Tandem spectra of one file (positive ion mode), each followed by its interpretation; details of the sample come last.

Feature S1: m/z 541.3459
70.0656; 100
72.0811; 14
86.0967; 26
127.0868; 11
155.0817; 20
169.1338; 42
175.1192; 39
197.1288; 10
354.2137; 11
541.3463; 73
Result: Likely formula C24H44N8O6 ([M+H]+, ion C24H45N8O6+). Retention time: 3.0 min.

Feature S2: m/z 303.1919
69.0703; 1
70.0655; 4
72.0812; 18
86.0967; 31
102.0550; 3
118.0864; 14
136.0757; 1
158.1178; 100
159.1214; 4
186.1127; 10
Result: Fragment formulas: 186.1127 C9H16NO3+, 158.1178 C8H16NO2+, 118.0864 C5H12NO2+, 86.0967 C5H12N+, 72.0812 C4H10N+. Likely formula C14H26N2O5 ([M+H]+, ion C14H27N2O5+). Retention time: 3.0 min.

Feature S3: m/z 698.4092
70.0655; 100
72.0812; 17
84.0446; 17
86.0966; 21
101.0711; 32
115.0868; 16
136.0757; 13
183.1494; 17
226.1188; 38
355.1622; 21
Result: Assigned ions: 226.1188 C10H16N3O3+, 101.0711 C4H9N2O+, 86.0966 C5H12N+, 70.0655 C4H8N+. Likely formula C32H55N7O10 ([M+H]+, ion C32H56N7O10+). Retention time: 3.0 min.

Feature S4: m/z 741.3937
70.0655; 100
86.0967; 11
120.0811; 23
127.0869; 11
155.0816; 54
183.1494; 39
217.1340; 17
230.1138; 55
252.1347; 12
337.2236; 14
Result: Likely formula C36H52N8O9 ([M+H]+, ion C36H53N8O9+). Retention time: 3.1 min.
Chance of each structure for C36H52N8O9 [M+H]+: CCC(C)C(NC(=O)C1CCCN1C(=O)CNC(=O)C1CCCN1C(=O)C(N)Cc1ccccc1)C(=O)N1CCCC1C(=O)NC(CC(N)=O)C(=O)O: 0.39; not listed: 0.61

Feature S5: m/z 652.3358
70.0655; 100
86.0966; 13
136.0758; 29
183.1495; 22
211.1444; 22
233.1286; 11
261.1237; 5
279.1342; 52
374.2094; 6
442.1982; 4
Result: Fragment formulas: 279.1342 C14H19N2O4+, 136.0758 C8H10NO+, 70.0655 C4H8N+. Likely formula C34H45N5O8 ([M+H]+, ion C34H46N5O8+). Retention time: 3.1 min.
Chance of each structure for C34H45N5O8 [M+H]+: CC(C)CC(N)C(=O)N1CCCC1C(=O)NC(Cc1ccc(O)cc1)C(=O)N1CCCC1C(=O)NC(Cc1ccc(O)cc1)C(=O)O: 0.45; CCC(C)C(N)C(=O)N1CCCC1C(=O)NC(Cc1ccc(O)cc1)C(=O)N1CCCC1C(=O)NC(Cc1ccc(O)cc1)C(=O)O (in silico): 0.05; not listed: 0.50

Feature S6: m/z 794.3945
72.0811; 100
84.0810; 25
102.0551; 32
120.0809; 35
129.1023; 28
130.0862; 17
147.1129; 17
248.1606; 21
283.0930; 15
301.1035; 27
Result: Fragments: 129.1023 C6H13N2O+, 120.0809 C8H10N+, 102.0551 C4H8NO2+, 72.0811 C4H10N+. Ion formula C36H56N7O13+; adduct and structure open. Retention time: 3.1 min.

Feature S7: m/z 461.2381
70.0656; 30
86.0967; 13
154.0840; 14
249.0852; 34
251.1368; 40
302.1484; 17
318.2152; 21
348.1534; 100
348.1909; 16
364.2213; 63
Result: Likely formula C21H34N4O6 ([M+Na]+, ion C21H34N4NaO6+). Retention time: 3.1 min.

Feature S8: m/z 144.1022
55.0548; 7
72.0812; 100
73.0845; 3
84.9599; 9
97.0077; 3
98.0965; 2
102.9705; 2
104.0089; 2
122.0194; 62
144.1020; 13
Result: Main product ions: 72.0812 C4H10N+, 55.0548 C4H7+. Ion formula C7H14NO2+; adduct and structure open. Retention time: 3.1 min.

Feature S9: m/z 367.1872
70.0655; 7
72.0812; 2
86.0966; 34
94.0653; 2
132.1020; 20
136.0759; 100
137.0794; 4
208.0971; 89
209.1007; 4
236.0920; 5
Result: Likely formula C18H26N2O6 ([M+H]+, ion C18H27N2O6+). Retention time: 3.2 min.

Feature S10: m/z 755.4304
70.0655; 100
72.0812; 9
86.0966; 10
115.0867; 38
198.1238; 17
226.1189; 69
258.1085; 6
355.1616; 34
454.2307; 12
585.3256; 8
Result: Likely formula C34H58N8O11 ([M+H]+, ion C34H59N8O11+). Retention time: 3.2 min.

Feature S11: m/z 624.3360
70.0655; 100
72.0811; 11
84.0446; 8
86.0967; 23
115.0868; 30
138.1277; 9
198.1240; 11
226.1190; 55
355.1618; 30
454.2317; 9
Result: Likely formula C28H45N7O9 ([M+H]+, ion C28H46N7O9+). Class: Carboxylic acids and derivatives. Retention time: 3.2 min.
Chance of each structure for C28H45N7O9 [M+H]+: CCC(C)C1NC(=O)CNC(=O)C(C(C)C)NC(=O)C(CCC(=O)O)NC(=O)C(CCC(N)=O)NC(=O)C2CCCN2C1=O (in silico): 0.12; not listed: 0.88

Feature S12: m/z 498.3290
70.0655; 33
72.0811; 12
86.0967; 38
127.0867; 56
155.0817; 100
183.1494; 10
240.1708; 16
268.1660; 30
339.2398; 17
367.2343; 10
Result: Fragments: 155.0817 C7H11N2O2+, 127.0867 C6H11N2O+. Likely formula C24H43N5O6 ([M+H]+, ion C24H44N5O6+). Class: Polypeptides. Retention time: 3.2 min.

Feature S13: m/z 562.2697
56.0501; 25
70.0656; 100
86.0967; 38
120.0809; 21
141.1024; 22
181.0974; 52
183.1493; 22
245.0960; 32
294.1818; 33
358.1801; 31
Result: Likely formula C27H39N5O6S ([M+H]+, ion C27H40N5O6S+). Retention time: 3.2 min.

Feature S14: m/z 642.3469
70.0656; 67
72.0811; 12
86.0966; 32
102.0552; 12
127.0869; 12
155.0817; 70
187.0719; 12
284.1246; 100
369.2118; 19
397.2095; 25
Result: Ion formula C28H48N7O10+; adduct and structure open. This ion alone may not settle the call. Retention time: 3.2 min.

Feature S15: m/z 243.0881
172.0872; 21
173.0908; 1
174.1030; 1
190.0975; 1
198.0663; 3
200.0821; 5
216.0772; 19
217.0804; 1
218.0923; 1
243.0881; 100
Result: Assigned ions: 216.0772 C11H10N3O2+, 200.0821 C11H10N3O+, 172.0872 C10H10N3+. [M+H]+ of lumichrome (C12H10N4O2); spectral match. Cc1cc2nc3[nH]c(=O)[nH]c(=O)c3nc2cc1C. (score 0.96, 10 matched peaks). Retention time: 3.2 min.

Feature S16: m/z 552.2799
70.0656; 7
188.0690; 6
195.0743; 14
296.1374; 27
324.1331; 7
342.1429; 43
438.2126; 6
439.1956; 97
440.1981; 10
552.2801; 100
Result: Likely formula C27H39N5O6 ([M+Na]+, ion C27H39N5NaO6+). Retention time: 3.4 min.
Chance of each structure for C27H39N5O6 [M+Na]+: CCC(C)C(NC(=O)C1CCCN1C(=O)C(Cc1ccccc1)NC(=O)C1CCCN1C(=O)CN)C(=O)O: 0.48; CC(C)CC(NC(=O)C1CCCN1C(=O)C(Cc1ccccc1)NC(=O)C1CCCN1C(=O)CN)C(=O)O: 0.11; not listed: 0.41

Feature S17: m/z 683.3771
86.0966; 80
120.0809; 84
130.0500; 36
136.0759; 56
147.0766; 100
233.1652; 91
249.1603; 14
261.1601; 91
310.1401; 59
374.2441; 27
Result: Peaks explained: 310.1401 C14H20N3O5+, 261.1601 C15H21N2O2+, 233.1652 C14H21N2O+, 147.0766 C5H11N2O3+, 120.0809 C8H10N+, 86.0966 C5H12N+. Likely formula C35H50N6O8 ([M+H]+, ion C35H51N6O8+). Retention time: 3.4 min.

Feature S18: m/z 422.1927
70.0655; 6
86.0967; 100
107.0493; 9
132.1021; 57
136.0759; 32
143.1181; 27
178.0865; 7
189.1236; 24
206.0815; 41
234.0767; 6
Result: Likely formula C20H27N3O7 ([M+H]+, ion C20H28N3O7+). Retention time: 3.5 min.

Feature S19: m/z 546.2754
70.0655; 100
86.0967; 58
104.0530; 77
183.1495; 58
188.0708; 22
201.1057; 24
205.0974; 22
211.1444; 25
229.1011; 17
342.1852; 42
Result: Assigned ions: 104.0530 C4H10NS+, 86.0967 C5H12N+, 70.0655 C4H8N+. Likely formula C27H39N5O5S ([M+H]+, ion C27H40N5O5S+). Retention time: 3.6 min.
Chance of each structure for C27H39N5O5S [M+H]+: CSCCC(N)C(=O)N1CCCC1C(=O)NC(CC(C)C)C(=O)NC(Cc1c[nH]c2ccccc12)C(=O)O (in silico): 0.08; CCC(C)C(NC(=O)C1CCCN1C(=O)C(N)CCSC)C(=O)NC(Cc1c[nH]c2ccccc12)C(=O)O (in silico): 0.06; not listed: 0.86

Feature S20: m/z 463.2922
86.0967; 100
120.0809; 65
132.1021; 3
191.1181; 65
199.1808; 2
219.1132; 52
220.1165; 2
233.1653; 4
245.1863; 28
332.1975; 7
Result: Likely formula C24H38N4O5 ([M+H]+, ion C24H39N4O5+). Class: Polypeptides. Retention time: 3.6 min.
Chance of each structure for C24H38N4O5 [M+H]+: CC(C)CC(NC(=O)C(CC(C)C)NC(=O)C(Cc1ccccc1)NC(=O)C(C)N)C(=O)O (in silico): 0.14; CCC(C)C(NC(=O)C(CC(C)C)NC(=O)C(Cc1ccccc1)NC(=O)C(C)N)C(=O)O (in silico): 0.04; not listed: 0.82

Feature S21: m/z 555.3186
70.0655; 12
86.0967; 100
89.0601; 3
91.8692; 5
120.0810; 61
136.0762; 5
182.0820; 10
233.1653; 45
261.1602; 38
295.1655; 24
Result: Fragment formulas: 120.0810 C8H10N+, 86.0967 C5H12N+. Ion formula C30H43N4O6+; adduct and structure open. Class: Polypeptides. Retention time: 3.6 min.

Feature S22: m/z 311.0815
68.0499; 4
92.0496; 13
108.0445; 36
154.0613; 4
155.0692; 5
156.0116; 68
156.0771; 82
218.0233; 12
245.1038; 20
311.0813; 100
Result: Main product ions: 245.1038 C12H13N4O2+, 156.0771 C6H10N3O2+, 156.0116 C6H6NO2S+, 108.0445 C6H6NO+. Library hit: Sulfadimethoxine; C12H14N4O4S; [M+H]+; COc1cc(NS(=O)(=O)c2ccc(N)cc2)nc(OC)n1. The spectrum does not separate it from Sulfadoxine (COc1ncnc(NS(=O)(=O)c2ccc(N)cc2)c1OC). Retention time: 3.6 min.

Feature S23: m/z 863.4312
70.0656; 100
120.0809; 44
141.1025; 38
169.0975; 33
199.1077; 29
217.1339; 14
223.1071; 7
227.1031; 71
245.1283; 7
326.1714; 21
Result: Main product ions: 227.1031 C10H15N2O4+, 141.1025 C7H13N2O+, 120.0809 C8H10N+, 70.0656 C4H8N+. Ion formula C43H59N8O11+; adduct and structure open. Retention time: 3.6 min.

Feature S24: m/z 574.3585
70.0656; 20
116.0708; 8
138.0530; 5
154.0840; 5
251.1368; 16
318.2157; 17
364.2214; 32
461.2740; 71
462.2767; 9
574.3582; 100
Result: Likely formula C28H49N5O6 ([M+Na]+, ion C28H49N5NaO6+). Retention time: 3.7 min.
Chance of each structure for C28H49N5O6 [M+Na]+: CCC(C)C(N)C(=O)N1CCCC1C(=O)NC(C(=O)N1CCCC1C(=O)NC(C(=O)O)C(C)CC)C(C)CC (in silico): 0.14; CC(C)CC(N)C(=O)N1CCCC1C(=O)NC(CC(C)C)C(=O)N1CCCC1C(=O)NC(CC(C)C)C(=O)O: 0.07; not listed: 0.79

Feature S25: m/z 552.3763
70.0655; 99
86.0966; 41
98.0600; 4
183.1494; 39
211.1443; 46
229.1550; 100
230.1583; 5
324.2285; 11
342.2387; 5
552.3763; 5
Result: Likely formula C28H49N5O6 ([M+H]+, ion C28H50N5O6+). Class: Carboxylic acids and derivatives. Retention time: 3.7 min.
Chance of each structure for C28H49N5O6 [M+H]+: CC(C)CC(N)C(=O)N1CCCC1C(=O)NC(CC(C)C)C(=O)N1CCCC1C(=O)NC(CC(C)C)C(=O)O: 0.22; CCC(C)C(N)C(=O)N1CCCC1C(=O)NC(C(=O)N1CCCC1C(=O)NC(C(=O)O)C(C)CC)C(C)CC (in silico): 0.14; not listed: 0.64

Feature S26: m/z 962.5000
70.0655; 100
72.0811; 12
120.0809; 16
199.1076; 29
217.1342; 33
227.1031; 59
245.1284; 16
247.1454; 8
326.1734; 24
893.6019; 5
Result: Likely formula C48H67N9O12 ([M+H]+, ion C48H68N9O12+). Retention time: 3.8 min.
Chance of each structure for C48H67N9O12 [M+H]+: CC(NC(=O)C(N)C(C)C)C(=O)N1CCCC1C(=O)NC(Cc1ccccc1)C(=O)N1CCCC1C(=O)NC(CCC(=O)O)C(=O)NC(C(=O)NC(Cc1ccccc1)C(=O)NCC(=O)O)C(C)C (in silico): 0.10; not listed: 0.90

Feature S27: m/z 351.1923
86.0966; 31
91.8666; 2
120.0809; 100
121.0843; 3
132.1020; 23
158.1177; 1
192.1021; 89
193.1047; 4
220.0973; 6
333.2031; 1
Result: Peaks explained: 220.0973 C12H14NO3+, 192.1021 C11H14NO2+, 132.1020 C6H14NO2+, 120.0809 C8H10N+, 86.0966 C5H12N+. Likely formula C18H26N2O5 ([M+H]+, ion C18H27N2O5+). Retention time: 3.8 min.

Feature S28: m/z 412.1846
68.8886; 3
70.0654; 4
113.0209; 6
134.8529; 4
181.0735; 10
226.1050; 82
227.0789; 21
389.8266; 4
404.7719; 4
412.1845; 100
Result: Main product ions: 227.0789 C11H12N2NaO2+, 226.1050 C9H17NNaO4+, 181.0735 C10H10N2Na+, 113.0209 C3H6NaO3+, 70.0654 C4H8N+. Likely formula C20H27N3O5 ([M+Na]+, ion C20H27N3NaO5+). Retention time: 3.9 min.
Chance of each structure for C20H27N3O5 [M+Na]+: CC(C)CC(NC(=O)C(C)O)C(=O)NC(Cc1c[nH]c2ccccc12)C(=O)O (in silico): 0.13; CCC(C)C(NC(=O)C(C)O)C(=O)NC(Cc1c[nH]c2ccccc12)C(=O)O (in silico): 0.05; not listed: 0.82

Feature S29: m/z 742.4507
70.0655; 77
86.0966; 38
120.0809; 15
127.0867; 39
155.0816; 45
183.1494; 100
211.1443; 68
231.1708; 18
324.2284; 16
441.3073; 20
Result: Likely formula C38H59N7O8 ([M+H]+, ion C38H60N7O8+). Retention time: 4.0 min.
Chance of each structure for C38H59N7O8 [M+H]+: CCC(C)C(NC(=O)C(NC(=O)C1CCCN1C(=O)C(Cc1ccccc1)NC(=O)C1CCCN1C(=O)CN)C(C)CC)C(=O)NC(C(=O)O)C(C)C: 0.48; CCC(C)C(NC(=O)C1CCCN1C(=O)C(Cc1ccccc1)NC(=O)C1CCCN1C(=O)CN)C(=O)NC(CC(C)C)C(=O)NC(C(=O)O)C(C)C: 0.12; not listed: 0.40

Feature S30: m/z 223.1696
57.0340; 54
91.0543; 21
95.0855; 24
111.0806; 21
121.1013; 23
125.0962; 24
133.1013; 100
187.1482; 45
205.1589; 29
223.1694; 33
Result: Ion formula C14H23O2+; adduct and structure open. Retention time: 4.0 min.

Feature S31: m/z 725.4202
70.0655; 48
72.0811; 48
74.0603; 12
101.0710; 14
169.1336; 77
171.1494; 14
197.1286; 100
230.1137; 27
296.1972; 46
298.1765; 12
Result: Likely formula C33H56N8O10 ([M+H]+, ion C33H57N8O10+). Retention time: 4.0 min.

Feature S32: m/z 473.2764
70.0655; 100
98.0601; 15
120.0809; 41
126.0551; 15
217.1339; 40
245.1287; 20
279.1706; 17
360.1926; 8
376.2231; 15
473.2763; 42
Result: Likely formula C25H36N4O5 ([M+H]+, ion C25H37N4O5+). Retention time: 4.0 min.
Chance of each structure for C25H36N4O5 [M+H]+: CC(C)CC(NC(=O)C(Cc1ccccc1)NC(=O)C1CCCN1C(=O)C1CCCN1)C(=O)O (in silico): 0.16; CCC(C)C(NC(=O)C(Cc1ccccc1)NC(=O)C1CCCN1C(=O)C1CCCN1)C(=O)O (in silico): 0.07; not listed: 0.77

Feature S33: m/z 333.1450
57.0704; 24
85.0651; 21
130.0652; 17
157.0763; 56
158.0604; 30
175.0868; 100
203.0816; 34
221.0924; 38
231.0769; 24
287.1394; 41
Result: Likely formula C17H20N2O5 ([M+H]+, ion C17H21N2O5+). Retention time: 4.1 min.

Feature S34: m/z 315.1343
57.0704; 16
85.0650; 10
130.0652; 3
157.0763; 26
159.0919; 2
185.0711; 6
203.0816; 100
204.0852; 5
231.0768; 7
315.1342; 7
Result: Likely formula C17H18N2O4 ([M+H]+, ion C17H19N2O4+). Retention time: 4.1 min.

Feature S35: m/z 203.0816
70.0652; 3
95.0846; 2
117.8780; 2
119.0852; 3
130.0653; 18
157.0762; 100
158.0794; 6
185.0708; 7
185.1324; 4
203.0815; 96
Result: Ion formula C11H11N2O2+; adduct and structure open. Retention time: 4.1 min.
Chance of each structure for C11H10N2O2 [M+H]+: Imino-tryptophan, N=C(Cc1c[nH]c2ccccc12)C(=O)O: 0.11; not listed: 0.89

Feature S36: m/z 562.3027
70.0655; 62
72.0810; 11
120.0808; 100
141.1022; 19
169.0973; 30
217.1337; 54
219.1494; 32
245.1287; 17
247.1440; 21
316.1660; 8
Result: Likely formula C31H39N5O5 ([M+H]+, ion C31H40N5O5+). Class: Carboxylic acids and derivatives. Retention time: 4.1 min.

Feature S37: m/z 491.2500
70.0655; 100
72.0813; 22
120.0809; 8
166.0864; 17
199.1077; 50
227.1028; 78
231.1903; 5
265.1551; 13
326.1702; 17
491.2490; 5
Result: Assigned ions: 227.1028 C10H15N2O4+, 70.0655 C4H8N+. Likely formula C24H34N4O7 ([M+H]+, ion C24H35N4O7+). Retention time: 4.2 min.
Chance of each structure for C24H34N4O7 [M+H]+: CC(C)C(NC(=O)C(CCC(=O)O)NC(=O)C1CCCN1)C(=O)NC(Cc1ccccc1)C(=O)O (in silico): 0.22; not listed: 0.78

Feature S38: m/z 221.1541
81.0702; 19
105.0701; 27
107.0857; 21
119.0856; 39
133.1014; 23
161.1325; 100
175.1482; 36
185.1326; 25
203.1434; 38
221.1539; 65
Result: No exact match. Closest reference: Walleminone, C=C1CC(O)C(O)C(C)C(=O)CC2C1CC2(C)C ([M+H-H2O]+ 235.1693), shifted by -14.0157 (-CH2). Ion formula C14H21O2+. The scaffold is a hypothesis. Retention time: 4.2 min.

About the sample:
Organism or sample type: Pseudomonas psychrophila
MS platform: Q Exactive
Preparation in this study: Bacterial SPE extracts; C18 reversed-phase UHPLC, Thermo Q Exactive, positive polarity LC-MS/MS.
This injection: method: C18 RP, positive, Q Exactive
Dataset: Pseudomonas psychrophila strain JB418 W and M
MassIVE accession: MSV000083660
